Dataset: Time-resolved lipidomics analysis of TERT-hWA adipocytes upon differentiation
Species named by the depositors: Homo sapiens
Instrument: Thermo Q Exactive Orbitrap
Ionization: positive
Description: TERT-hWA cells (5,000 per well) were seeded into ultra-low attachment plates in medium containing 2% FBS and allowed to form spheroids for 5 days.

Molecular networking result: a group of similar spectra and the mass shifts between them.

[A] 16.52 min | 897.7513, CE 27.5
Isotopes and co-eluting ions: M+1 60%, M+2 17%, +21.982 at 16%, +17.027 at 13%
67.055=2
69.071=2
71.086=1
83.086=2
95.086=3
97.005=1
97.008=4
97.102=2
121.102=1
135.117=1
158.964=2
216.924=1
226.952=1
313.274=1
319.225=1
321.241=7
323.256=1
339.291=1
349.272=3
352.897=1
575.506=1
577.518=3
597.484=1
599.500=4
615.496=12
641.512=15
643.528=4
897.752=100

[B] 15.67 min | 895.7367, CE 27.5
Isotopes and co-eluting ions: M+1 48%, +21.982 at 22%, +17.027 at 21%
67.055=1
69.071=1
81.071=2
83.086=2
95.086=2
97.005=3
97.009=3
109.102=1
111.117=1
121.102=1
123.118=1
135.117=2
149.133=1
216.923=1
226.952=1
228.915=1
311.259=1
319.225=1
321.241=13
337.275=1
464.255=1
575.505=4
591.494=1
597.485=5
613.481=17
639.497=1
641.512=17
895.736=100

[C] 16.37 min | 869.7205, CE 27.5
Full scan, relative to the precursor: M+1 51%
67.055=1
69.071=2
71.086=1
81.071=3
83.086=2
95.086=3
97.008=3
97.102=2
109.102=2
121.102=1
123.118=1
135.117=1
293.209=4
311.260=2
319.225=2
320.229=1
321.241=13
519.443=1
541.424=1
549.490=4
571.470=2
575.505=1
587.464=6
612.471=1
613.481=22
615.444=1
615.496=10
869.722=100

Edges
B vs C: delta m/z 26.016, +C2H2
A vs C: delta m/z 28.031, +C2H4

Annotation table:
C: Tentative composition C53H98NaO7+.
B: Tentative composition C55H100NaO7+.
A: Tentative composition C55H102NaO7+.
